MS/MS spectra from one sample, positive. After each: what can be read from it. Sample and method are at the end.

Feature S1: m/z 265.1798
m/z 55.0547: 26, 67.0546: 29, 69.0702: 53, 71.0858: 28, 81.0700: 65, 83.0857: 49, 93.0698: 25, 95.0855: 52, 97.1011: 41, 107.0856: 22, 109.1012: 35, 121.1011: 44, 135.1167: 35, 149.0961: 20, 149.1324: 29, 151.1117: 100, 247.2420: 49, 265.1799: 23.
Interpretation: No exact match. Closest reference: FA 18:3;O ([M+H]+ 295.2268), shifted by -30.0470 (-C2H6). Ion C16H25O3+, neutral C16H24O3. The scaffold is a hypothesis. RT 8.0 min.
Peak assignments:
265.1799 C16H25O3+ precursor
151.1117 C10H15O+
149.1324 C11H17+
149.0961 C10H13O+
135.1167 C10H15+
121.1011 C9H13+
109.1012 C8H13+
107.0856 C8H11+
97.1011 C7H13+
95.0855 C7H11+
93.0698 C7H9+
83.0857 C6H11+
81.0700 C6H9+
71.0858 C5H11+
69.0702 C5H9+
67.0546 C5H7+
55.0547 C4H7+

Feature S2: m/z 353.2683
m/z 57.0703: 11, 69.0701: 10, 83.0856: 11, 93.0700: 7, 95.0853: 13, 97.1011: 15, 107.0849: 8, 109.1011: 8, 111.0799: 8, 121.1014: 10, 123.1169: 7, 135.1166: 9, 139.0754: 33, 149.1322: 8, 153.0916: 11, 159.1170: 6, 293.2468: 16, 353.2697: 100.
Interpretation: Ion formula C21H37O4+; adduct and structure open. Confidence 0.99. RT 8.4 min.
Peak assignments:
353.2697 C21H37O4+ precursor
293.2468 C19H33O2+ (loss of C2H4O2)
159.1170 C12H15+
153.0916 C9H13O2+
149.1322 C11H17+
139.0754 C8H11O2+
135.1166 C10H15+
123.1169 C9H15+
121.1014 C9H13+
111.0799 C7H11O+
109.1011 C8H13+
107.0849 C8H11+
97.1011 C7H13+
95.0853 C7H11+
93.0700 C7H9+
83.0856 C6H11+
69.0701 C5H9+
57.0703 C4H9+

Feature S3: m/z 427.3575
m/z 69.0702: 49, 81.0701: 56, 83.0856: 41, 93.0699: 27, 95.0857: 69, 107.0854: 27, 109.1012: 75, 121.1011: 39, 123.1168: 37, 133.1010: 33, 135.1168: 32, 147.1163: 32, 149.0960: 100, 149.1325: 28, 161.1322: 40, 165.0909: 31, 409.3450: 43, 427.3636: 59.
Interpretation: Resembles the [M+H-H2O]+ spectrum of 24(S)-hydroxycholesterol (CC(C)C(O)CCC(C)C1CCC2C3CC=C4CC(O)CCC4(C)C3CCC12C, m/z 385.3465); the precursor differs by +C2H2O. Ion formula C29H47O2+. The link is tentative. RT 8.4 min.
Peak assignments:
409.3450 C29H45O+ (loss of H2O)
161.1322 C12H17+
149.1325 C11H17+
149.0960 C10H13O+
147.1163 C11H15+
135.1168 C10H15+
133.1010 C10H13+
123.1168 C9H15+
121.1011 C9H13+
109.1012 C8H13+
107.0854 C8H11+
95.0857 C7H11+
93.0699 C7H9+
83.0856 C6H11+
81.0701 C6H9+
69.0702 C5H9+

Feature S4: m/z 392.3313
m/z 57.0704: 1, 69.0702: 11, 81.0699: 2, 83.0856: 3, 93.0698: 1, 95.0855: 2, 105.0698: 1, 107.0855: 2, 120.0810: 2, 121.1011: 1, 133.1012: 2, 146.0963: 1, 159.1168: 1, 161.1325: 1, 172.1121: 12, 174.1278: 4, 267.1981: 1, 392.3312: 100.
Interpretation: The ion is best explained as C28H42N+. RT 8.1 min.
Peak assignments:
392.3312 C28H42N+ precursor
174.1278 C12H16N+
172.1121 C12H14N+
161.1325 C12H17+
159.1168 C12H15+
146.0963 C10H12N+
133.1012 C10H13+
121.1011 C9H13+
120.0810 C8H10N+
107.0855 C8H11+
105.0698 C8H9+
95.0855 C7H11+
93.0698 C7H9+
83.0856 C6H11+
81.0699 C6H9+
69.0702 C5H9+
57.0704 C4H9+

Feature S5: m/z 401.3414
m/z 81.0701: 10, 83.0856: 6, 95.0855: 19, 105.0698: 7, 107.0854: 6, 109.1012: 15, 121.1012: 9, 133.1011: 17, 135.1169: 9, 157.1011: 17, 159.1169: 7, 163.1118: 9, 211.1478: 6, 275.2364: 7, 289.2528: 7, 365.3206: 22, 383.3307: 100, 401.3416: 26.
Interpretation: Ion formula C27H45O2+; adduct and structure open. Likely class: Steroids and steroid derivatives. Confidence 1.00. RT 8.5 min.
Peak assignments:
401.3416 C27H45O2+ precursor
383.3307 C27H43O+ (loss of H2O)
365.3206 C27H41+ (loss of 2 H2O)
289.2528 C20H33O+
275.2364 C19H31O+
211.1478 C16H19+
163.1118 C11H15O+
159.1169 C12H15+
157.1011 C12H13+
135.1169 C10H15+
133.1011 C10H13+
121.1012 C9H13+
109.1012 C8H13+
107.0854 C8H11+
105.0698 C8H9+
95.0855 C7H11+
83.0856 C6H11+
81.0701 C6H9+

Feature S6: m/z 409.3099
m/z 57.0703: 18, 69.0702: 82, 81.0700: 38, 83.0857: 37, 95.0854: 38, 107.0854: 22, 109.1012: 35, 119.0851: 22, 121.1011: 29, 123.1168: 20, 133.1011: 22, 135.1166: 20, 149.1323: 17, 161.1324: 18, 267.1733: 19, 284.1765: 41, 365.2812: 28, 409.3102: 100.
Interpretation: Ion formula C28H41O2+; adduct and structure open. Confidence 0.97. RT 8.3 min.
Structure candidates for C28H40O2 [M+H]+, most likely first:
ganodesterone, CC(C)C(C)C=CC(C)C1CCC2C3=CC(=O)C4=CC(=O)CCC4(C)C3CCC21C 0.08
CC(C)C(C)C=CC(C)C1CCC2=C3C(=O)C=C4CC(=O)CCC4(C)C3CCC21C (in silico) 0.07
other 0.85
Peak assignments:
409.3102 C28H41O2+ precursor
284.1765 C19H24O2+•
161.1324 C12H17+
149.1323 C11H17+
135.1166 C10H15+
133.1011 C10H13+
123.1168 C9H15+
121.1011 C9H13+
119.0851 C9H11+
109.1012 C8H13+
107.0854 C8H11+
95.0854 C7H11+
83.0857 C6H11+
81.0700 C6H9+
69.0702 C5H9+
57.0703 C4H9+

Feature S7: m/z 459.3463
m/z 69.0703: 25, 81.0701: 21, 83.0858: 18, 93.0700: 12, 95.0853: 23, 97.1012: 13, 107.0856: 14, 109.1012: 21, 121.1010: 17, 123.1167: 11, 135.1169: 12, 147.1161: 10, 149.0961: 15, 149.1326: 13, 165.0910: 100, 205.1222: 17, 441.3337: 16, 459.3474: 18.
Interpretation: Ion formula C29H47O4+; adduct and structure open. Confidence 1.00. RT 7.9 min.
Structure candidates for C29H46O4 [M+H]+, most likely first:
CC(=CCCC(C)CCCC(C)CCCC1(C)CCc2c(C)c(O)c(C)c(C)c2O1)C(=O)O (in silico) 0.14
Cc1c(C)c2c(c(C=O)c1O)CCC(C)(C(=O)CCC(C)CCCC(C)CCCC(C)C)O2 0.10
other 0.76
Peak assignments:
459.3474 C29H47O4+ precursor
205.1222 C13H17O2+
165.0910 C10H13O2+
149.1326 C11H17+
149.0961 C10H13O+
147.1161 C11H15+
135.1169 C10H15+
123.1167 C9H15+
121.1010 C9H13+
109.1012 C8H13+
107.0856 C8H11+
97.1012 C7H13+
95.0853 C7H11+
93.0700 C7H9+
83.0858 C6H11+
81.0701 C6H9+
69.0703 C5H9+

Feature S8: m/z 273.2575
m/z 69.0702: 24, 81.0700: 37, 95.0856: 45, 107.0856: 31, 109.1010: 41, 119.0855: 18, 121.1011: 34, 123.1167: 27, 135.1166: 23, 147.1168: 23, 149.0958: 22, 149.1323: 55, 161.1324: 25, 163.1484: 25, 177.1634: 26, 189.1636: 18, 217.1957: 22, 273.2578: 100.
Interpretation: Ion formula C20H33+; adduct and structure open. Confidence 1.00. RT 8.1 min.
Peak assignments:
273.2578 C20H33+ precursor
217.1957 C16H25+ (loss of C4H8)
189.1636 C14H21+ (loss of C6H12)
177.1634 C13H21+ (loss of C7H12)
163.1484 C12H19+
161.1324 C12H17+
149.1323 C11H17+
147.1168 C11H15+
135.1166 C10H15+
123.1167 C9H15+
121.1011 C9H13+
119.0855 C9H11+
109.1010 C8H13+
107.0856 C8H11+
95.0856 C7H11+
81.0700 C6H9+
69.0702 C5H9+

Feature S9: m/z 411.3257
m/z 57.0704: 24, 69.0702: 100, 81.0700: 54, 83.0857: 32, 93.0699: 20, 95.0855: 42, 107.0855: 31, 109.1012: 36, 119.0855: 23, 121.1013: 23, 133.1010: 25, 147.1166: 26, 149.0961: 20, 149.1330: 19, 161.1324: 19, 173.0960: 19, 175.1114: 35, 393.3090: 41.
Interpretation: Ion formula C28H43O2+; adduct and structure open. Confidence 1.00. RT 7.9 min.
Peak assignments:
175.1114 C12H15O+
173.0960 C12H13O+
161.1324 C12H17+
149.1330 C11H17+
149.0961 C10H13O+
147.1166 C11H15+
133.1010 C10H13+
121.1013 C9H13+
119.0855 C9H11+
109.1012 C8H13+
107.0855 C8H11+
95.0855 C7H11+
93.0699 C7H9+
83.0857 C6H11+
81.0700 C6H9+
69.0702 C5H9+
57.0704 C4H9+

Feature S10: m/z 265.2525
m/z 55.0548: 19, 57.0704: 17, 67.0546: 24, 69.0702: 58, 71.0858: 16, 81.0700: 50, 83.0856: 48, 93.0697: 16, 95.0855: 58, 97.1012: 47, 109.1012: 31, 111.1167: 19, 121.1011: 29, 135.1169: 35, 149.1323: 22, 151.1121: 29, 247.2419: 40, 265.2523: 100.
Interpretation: Ion formula C18H33O+; adduct and structure open. Confidence 1.00. RT 7.9 min.
Peak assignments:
265.2523 C18H33O+ precursor
247.2419 C18H31+ (loss of H2O)
151.1121 C10H15O+
149.1323 C11H17+
135.1169 C10H15+
121.1011 C9H13+
111.1167 C8H15+
109.1012 C8H13+
97.1012 C7H13+
95.0855 C7H11+
93.0697 C7H9+
83.0856 C6H11+
81.0700 C6H9+
71.0858 C5H11+
69.0702 C5H9+
67.0546 C5H7+
57.0704 C4H9+
55.0548 C4H7+

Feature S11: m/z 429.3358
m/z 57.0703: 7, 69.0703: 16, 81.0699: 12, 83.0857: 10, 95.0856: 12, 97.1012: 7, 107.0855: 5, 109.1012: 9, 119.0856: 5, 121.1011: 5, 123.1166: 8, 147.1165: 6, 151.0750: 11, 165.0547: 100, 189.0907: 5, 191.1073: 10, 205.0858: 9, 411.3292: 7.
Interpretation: Ion formula C28H45O3+; adduct and structure open. Confidence 0.93. RT 8.0 min.
Peak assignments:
205.0858 C12H13O3+
191.1073 C12H15O2+
189.0907 C12H13O2+
165.0547 C9H9O3+
151.0750 C9H11O2+
147.1165 C11H15+
123.1166 C9H15+
121.1011 C9H13+
119.0856 C9H11+
109.1012 C8H13+
107.0855 C8H11+
97.1012 C7H13+
95.0856 C7H11+
83.0857 C6H11+
81.0699 C6H9+
69.0703 C5H9+
57.0703 C4H9+

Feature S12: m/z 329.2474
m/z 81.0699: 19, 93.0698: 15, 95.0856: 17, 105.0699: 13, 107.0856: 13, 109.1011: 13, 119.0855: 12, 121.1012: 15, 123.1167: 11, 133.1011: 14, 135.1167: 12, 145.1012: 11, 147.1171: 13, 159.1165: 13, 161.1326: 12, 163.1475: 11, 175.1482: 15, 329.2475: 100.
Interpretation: Ion formula C22H33O2+; adduct and structure open. Confidence 1.00. RT 7.8 min.
Peak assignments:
329.2475 C22H33O2+ precursor
175.1482 C13H19+
163.1475 C12H19+
161.1326 C12H17+
159.1165 C12H15+
147.1171 C11H15+
145.1012 C11H13+
135.1167 C10H15+
133.1011 C10H13+
123.1167 C9H15+
121.1012 C9H13+
119.0855 C9H11+
109.1011 C8H13+
107.0856 C8H11+
105.0699 C8H9+
95.0856 C7H11+
93.0698 C7H9+
81.0699 C6H9+

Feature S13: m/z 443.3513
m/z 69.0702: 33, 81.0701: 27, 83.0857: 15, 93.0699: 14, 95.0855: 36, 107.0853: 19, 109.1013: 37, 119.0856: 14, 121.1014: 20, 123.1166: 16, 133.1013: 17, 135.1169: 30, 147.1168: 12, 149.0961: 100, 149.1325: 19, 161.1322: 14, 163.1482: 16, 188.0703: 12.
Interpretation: Ion formula C29H47O3+; adduct and structure open. Confidence 0.99. RT 7.9 min.
Peak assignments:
163.1482 C12H19+
161.1322 C12H17+
149.1325 C11H17+
149.0961 C10H13O+
147.1168 C11H15+
135.1169 C10H15+
133.1013 C10H13+
123.1166 C9H15+
121.1014 C9H13+
119.0856 C9H11+
109.1013 C8H13+
107.0853 C8H11+
95.0855 C7H11+
93.0699 C7H9+
83.0857 C6H11+
81.0701 C6H9+
69.0702 C5H9+

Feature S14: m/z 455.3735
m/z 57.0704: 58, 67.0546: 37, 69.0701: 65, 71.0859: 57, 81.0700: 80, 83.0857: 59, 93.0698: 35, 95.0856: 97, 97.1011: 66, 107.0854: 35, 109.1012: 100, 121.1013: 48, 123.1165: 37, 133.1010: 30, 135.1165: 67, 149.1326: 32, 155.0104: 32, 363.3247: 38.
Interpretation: Formula C27H50O5 ([M+H]+), rings plus double bonds: 3. No structure assigned. RT 8.2 min.
Peak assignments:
363.3247 C24H43O2+ (loss of C3H8O3)
149.1326 C11H17+
135.1165 C10H15+
133.1010 C10H13+
123.1165 C9H15+
121.1013 C9H13+
109.1012 C8H13+
107.0854 C8H11+
97.1011 C7H13+
95.0856 C7H11+
93.0698 C7H9+
83.0857 C6H11+
81.0700 C6H9+
71.0859 C5H11+
69.0701 C5H9+
67.0546 C5H7+
57.0704 C4H9+

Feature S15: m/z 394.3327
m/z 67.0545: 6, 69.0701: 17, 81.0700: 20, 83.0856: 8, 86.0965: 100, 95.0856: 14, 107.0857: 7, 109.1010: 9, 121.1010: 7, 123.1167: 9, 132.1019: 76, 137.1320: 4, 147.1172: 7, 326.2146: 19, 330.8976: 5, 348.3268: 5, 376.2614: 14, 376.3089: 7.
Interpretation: Tentative: FA 18:2 amide of leucine (C24H43NO3, [M+H]+). RT 7.9 min.
Peak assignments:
348.3268 C23H42NO+ (loss of CH2O2)
147.1172 C11H15+
137.1320 C10H17+
132.1019 C6H14NO2+
123.1167 C9H15+
121.1010 C9H13+
109.1010 C8H13+
107.0857 C8H11+
95.0856 C7H11+
86.0965 C5H12N+
83.0856 C6H11+
81.0700 C6H9+
69.0701 C5H9+
67.0545 C5H7+

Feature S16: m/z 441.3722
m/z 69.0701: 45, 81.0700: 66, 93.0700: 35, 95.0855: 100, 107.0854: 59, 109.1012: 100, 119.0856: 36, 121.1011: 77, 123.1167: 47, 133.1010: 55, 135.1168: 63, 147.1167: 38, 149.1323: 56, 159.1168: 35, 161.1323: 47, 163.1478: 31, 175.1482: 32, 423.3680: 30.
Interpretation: Ion formula C30H49O2+; adduct and structure open. Confidence 1.00. RT 8.1 min.
Structure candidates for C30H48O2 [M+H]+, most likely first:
allobetulone, CC1(C)CCC23CCC4(C)C(CCC5C6(C)CCC(=O)C(C)(C)C6CCC54C)C2C1OC3 0.08
Betulinaldehyde, C=C(C)C1CCC2(C=O)CCC3(C)C(CCC4C5(C)CCC(O)C(C)(C)C5CCC43C)C12 0.04
CC1(C)CCC23CCC4(C)C(CCC5C6(C)C(=O)CCC(C)(C)C6CCC54C)C2C1OC3 0.04
C=C(C=O)C1CCC2(C)CCC3(C)C(CCC4C5(C)CCC(O)C(C)(C)C5CCC43C)C12 0.03
other 0.81
Peak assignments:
175.1482 C13H19+
163.1478 C12H19+
161.1323 C12H17+
159.1168 C12H15+
149.1323 C11H17+
147.1167 C11H15+
135.1168 C10H15+
133.1010 C10H13+
123.1167 C9H15+
121.1011 C9H13+
119.0856 C9H11+
109.1012 C8H13+
107.0854 C8H11+
95.0855 C7H11+
93.0700 C7H9+
81.0700 C6H9+
69.0701 C5H9+

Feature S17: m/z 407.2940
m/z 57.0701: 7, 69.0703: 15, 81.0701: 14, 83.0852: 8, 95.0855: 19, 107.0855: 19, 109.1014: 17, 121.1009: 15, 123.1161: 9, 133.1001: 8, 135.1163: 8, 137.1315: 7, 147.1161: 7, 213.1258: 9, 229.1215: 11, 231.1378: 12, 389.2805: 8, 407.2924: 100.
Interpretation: Best ion formula, uncertain: C28H39O2+. Confidence 0.69. RT 7.9 min.
Peak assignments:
407.2924 C28H39O2+ precursor
231.1378 C15H19O2+
229.1215 C15H17O2+
147.1161 C11H15+
137.1315 C10H17+
135.1163 C10H15+
123.1161 C9H15+
121.1009 C9H13+
109.1014 C8H13+
107.0855 C8H11+
95.0855 C7H11+
83.0852 C6H11+
81.0701 C6H9+
69.0703 C5H9+
57.0701 C4H9+

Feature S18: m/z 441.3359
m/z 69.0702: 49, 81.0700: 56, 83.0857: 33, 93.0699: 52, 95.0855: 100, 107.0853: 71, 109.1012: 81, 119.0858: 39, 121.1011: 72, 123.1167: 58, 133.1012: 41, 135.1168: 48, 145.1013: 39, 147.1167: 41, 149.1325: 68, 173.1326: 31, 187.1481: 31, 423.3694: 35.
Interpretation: Ion formula C29H45O3+; adduct and structure open. Confidence 1.00. RT 8.2 min.
Peak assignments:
187.1481 C14H19+
173.1326 C13H17+
149.1325 C11H17+
147.1167 C11H15+
145.1013 C11H13+
135.1168 C10H15+
133.1012 C10H13+
123.1167 C9H15+
121.1011 C9H13+
119.0858 C9H11+
109.1012 C8H13+
107.0853 C8H11+
95.0855 C7H11+
93.0699 C7H9+
83.0857 C6H11+
81.0700 C6H9+
69.0702 C5H9+

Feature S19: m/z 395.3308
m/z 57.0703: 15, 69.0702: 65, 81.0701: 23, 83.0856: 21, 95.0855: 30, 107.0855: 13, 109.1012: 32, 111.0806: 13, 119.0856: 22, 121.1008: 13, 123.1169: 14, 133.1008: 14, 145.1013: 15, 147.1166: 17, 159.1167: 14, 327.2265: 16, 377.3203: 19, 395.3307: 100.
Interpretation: Best ion formula, uncertain: C28H43O+. Confidence 0.79. RT 8.4 min.
Peak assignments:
395.3307 C28H43O+ precursor
377.3203 C28H41+ (loss of H2O)
159.1167 C12H15+
147.1166 C11H15+
145.1013 C11H13+
133.1008 C10H13+
123.1169 C9H15+
121.1008 C9H13+
119.0856 C9H11+
111.0806 C7H11O+
109.1012 C8H13+
107.0855 C8H11+
95.0855 C7H11+
83.0856 C6H11+
81.0701 C6H9+
69.0702 C5H9+
57.0703 C4H9+

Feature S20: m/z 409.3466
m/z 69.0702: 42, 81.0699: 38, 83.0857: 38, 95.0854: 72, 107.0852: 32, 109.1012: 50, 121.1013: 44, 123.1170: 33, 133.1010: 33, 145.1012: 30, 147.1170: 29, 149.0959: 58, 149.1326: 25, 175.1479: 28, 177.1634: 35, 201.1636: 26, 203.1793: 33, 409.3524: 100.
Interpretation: Unassigned. RT 8.1 min.

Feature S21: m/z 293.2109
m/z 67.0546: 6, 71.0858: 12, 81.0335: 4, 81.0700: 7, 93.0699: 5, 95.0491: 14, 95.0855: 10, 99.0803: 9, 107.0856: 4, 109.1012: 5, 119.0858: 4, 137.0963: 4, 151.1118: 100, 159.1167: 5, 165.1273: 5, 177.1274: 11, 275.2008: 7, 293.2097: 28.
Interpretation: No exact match. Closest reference: FA 18:3;O ([M+H]+ 295.2268), shifted by -2.0157 (-H2). Likely C18H28O3, observed as [M+H]+. The scaffold is a hypothesis. RT 7.8 min.
Peak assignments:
293.2097 C18H29O3+ precursor
275.2008 C18H27O2+ (loss of H2O)
177.1274 C12H17O+
165.1273 C11H17O+
159.1167 C12H15+
151.1118 C10H15O+
119.0858 C9H11+
109.1012 C8H13+
107.0856 C8H11+
99.0803 C6H11O+
95.0855 C7H11+
95.0491 C6H7O+
93.0699 C7H9+
81.0700 C6H9+
81.0335 C5H5O+
71.0858 C5H11+
67.0546 C5H7+

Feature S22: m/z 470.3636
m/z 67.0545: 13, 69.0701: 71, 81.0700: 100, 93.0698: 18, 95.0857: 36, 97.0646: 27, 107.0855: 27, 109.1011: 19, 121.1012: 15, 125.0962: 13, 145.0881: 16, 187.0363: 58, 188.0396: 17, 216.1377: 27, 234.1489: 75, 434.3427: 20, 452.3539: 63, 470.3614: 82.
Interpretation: Best ion formula, uncertain: C30H48NO3+. Confidence 0.78. RT 8.3 min.
Peak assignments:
470.3614 C30H48NO3+ precursor
452.3539 C30H46NO2+ (loss of H2O)
434.3427 C30H44NO+ (loss of 2 H2O)
234.1489 C14H20NO2+
216.1377 C14H18NO+
145.0881 C10H11N+•
125.0962 C8H13O+
121.1012 C9H13+
109.1011 C8H13+
107.0855 C8H11+
97.0646 C6H9O+
95.0857 C7H11+
93.0698 C7H9+
81.0700 C6H9+
69.0701 C5H9+
67.0545 C5H7+

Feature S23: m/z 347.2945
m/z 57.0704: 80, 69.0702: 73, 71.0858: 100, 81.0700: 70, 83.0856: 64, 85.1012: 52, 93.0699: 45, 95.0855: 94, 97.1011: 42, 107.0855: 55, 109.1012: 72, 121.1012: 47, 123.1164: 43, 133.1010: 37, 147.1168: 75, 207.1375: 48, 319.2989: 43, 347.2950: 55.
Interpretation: Ion formula C23H39O2+; adduct and structure open. Confidence 0.99. RT 8.1 min.
Peak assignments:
347.2950 C23H39O2+ precursor
319.2989 C22H39O+ (loss of CO)
207.1375 C13H19O2+
147.1168 C11H15+
133.1010 C10H13+
123.1164 C9H15+
121.1012 C9H13+
109.1012 C8H13+
107.0855 C8H11+
97.1011 C7H13+
95.0855 C7H11+
93.0699 C7H9+
85.1012 C6H13+
83.0856 C6H11+
81.0700 C6H9+
71.0858 C5H11+
69.0702 C5H9+
57.0704 C4H9+

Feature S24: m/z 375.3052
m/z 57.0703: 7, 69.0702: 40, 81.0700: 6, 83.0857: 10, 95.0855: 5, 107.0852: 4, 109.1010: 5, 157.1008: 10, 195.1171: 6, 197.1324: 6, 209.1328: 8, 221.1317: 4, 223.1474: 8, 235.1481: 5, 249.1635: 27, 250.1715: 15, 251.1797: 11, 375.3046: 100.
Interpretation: Ion formula C28H39+; adduct and structure open. Confidence 1.00. RT 8.0 min.
Peak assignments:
375.3046 C28H39+ precursor
251.1797 C19H23+
250.1715 C19H22+•
249.1635 C19H21+
235.1481 C18H19+
223.1474 C17H19+
221.1317 C17H17+
209.1328 C16H17+
197.1324 C15H17+
195.1171 C15H15+
157.1008 C12H13+
109.1010 C8H13+
107.0852 C8H11+
95.0855 C7H11+
83.0857 C6H11+
81.0700 C6H9+
69.0702 C5H9+
57.0703 C4H9+

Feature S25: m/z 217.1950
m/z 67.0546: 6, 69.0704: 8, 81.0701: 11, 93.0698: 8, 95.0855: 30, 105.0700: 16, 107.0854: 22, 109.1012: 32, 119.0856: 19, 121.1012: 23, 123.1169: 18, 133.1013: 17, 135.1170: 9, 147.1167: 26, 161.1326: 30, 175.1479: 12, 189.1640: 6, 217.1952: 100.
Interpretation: Ion formula C16H25+; adduct and structure open. Confidence 1.00. RT 8.0 min.
Peak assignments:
217.1952 C16H25+ precursor
189.1640 C14H21+ (loss of C2H4)
175.1479 C13H19+ (loss of C3H6)
161.1326 C12H17+ (loss of C4H8)
147.1167 C11H15+ (loss of C5H10)
135.1170 C10H15+ (loss of C6H10)
133.1013 C10H13+ (loss of C6H12)
123.1169 C9H15+ (loss of C7H10)
121.1012 C9H13+ (loss of C7H12)
119.0856 C9H11+ (loss of C7H14)
109.1012 C8H13+
107.0854 C8H11+
105.0700 C8H9+
95.0855 C7H11+
93.0698 C7H9+
81.0701 C6H9+
69.0704 C5H9+
67.0546 C5H7+

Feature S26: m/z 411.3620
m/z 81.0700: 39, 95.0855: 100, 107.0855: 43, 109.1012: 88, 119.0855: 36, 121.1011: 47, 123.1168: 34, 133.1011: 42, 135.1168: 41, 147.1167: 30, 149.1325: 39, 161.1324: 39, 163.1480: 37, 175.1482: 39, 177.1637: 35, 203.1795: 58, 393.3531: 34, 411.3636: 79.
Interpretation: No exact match. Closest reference: Beta-Boswellic acid, CC1CCC2(C)CCC3(C)C(=CCC4C5(C)CCC(O)C(C)(C(=O)O)C5CCC43C)C2C1C ([M+H-H2O]+ 439.3571), shifted by -27.9949 (-CO). Ion formula C29H47O+. The formula is firmer than the structure. RT 8.0 min.
Peak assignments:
411.3636 C29H47O+ precursor
203.1795 C15H23+
177.1637 C13H21+
175.1482 C13H19+
163.1480 C12H19+
161.1324 C12H17+
149.1325 C11H17+
147.1167 C11H15+
135.1168 C10H15+
133.1011 C10H13+
123.1168 C9H15+
121.1011 C9H13+
119.0855 C9H11+
109.1012 C8H13+
107.0855 C8H11+
95.0855 C7H11+
81.0700 C6H9+

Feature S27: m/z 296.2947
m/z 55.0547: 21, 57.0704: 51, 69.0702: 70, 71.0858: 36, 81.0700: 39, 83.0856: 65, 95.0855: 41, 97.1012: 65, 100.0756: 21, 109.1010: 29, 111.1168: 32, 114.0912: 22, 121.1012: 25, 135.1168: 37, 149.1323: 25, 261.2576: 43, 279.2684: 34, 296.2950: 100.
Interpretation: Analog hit: FA 18:1 amide | [M+H]+ | delta +14.0157 | +CH2. So [M+H]+ of C19H37NO. Suggests one more CH2 (methylated form or homolog). RT 8.3 min.
Peak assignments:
296.2950 C19H38NO+ precursor
279.2684 C19H35O+ (loss of NH3)
261.2576 C19H33+ (loss of H2O + NH3)
149.1323 C11H17+
135.1168 C10H15+
121.1012 C9H13+
114.0912 C6H12NO+
111.1168 C8H15+
109.1010 C8H13+
100.0756 C5H10NO+
97.1012 C7H13+
95.0855 C7H11+
83.0856 C6H11+
81.0700 C6H9+
71.0858 C5H11+
69.0702 C5H9+
57.0704 C4H9+
55.0547 C4H7+

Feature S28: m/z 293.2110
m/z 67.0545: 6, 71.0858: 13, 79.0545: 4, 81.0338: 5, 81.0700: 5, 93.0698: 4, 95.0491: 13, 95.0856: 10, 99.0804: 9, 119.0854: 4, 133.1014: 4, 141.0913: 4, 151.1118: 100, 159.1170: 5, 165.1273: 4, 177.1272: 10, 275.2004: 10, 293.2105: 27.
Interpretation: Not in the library, but it fragments like FA 18:3;O offset by -2.0157 = -H2. So [M+H]+ of C18H28O3. Treat the relationship as a lead only. RT 8.1 min.
Peak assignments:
293.2105 C18H29O3+ precursor
275.2004 C18H27O2+ (loss of H2O)
177.1272 C12H17O+
165.1273 C11H17O+
159.1170 C12H15+
151.1118 C10H15O+
133.1014 C10H13+
119.0854 C9H11+
99.0804 C6H11O+
95.0856 C7H11+
95.0491 C6H7O+
93.0698 C7H9+
81.0700 C6H9+
81.0338 C5H5O+
79.0545 C6H7+
71.0858 C5H11+
67.0545 C5H7+

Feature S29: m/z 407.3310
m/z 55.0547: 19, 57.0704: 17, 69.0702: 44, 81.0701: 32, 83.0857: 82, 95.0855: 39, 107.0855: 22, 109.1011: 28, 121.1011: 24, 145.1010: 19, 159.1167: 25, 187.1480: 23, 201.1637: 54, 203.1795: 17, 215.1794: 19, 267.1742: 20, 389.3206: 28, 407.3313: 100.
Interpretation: Ion formula C29H43O+; adduct and structure open. Another ion of the same compound would help confirm this. Confidence 0.94. RT 8.4 min.
Peak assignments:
407.3313 C29H43O+ precursor
389.3206 C29H41+ (loss of H2O)
267.1742 C19H23O+
215.1794 C16H23+
203.1795 C15H23+
201.1637 C15H21+
187.1480 C14H19+
159.1167 C12H15+
145.1010 C11H13+
121.1011 C9H13+
109.1011 C8H13+
107.0855 C8H11+
95.0855 C7H11+
83.0857 C6H11+
81.0701 C6H9+
69.0702 C5H9+
57.0704 C4H9+
55.0547 C4H7+

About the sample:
Source given for the study: environmental samples
Instrument: Q Exactive
Preparation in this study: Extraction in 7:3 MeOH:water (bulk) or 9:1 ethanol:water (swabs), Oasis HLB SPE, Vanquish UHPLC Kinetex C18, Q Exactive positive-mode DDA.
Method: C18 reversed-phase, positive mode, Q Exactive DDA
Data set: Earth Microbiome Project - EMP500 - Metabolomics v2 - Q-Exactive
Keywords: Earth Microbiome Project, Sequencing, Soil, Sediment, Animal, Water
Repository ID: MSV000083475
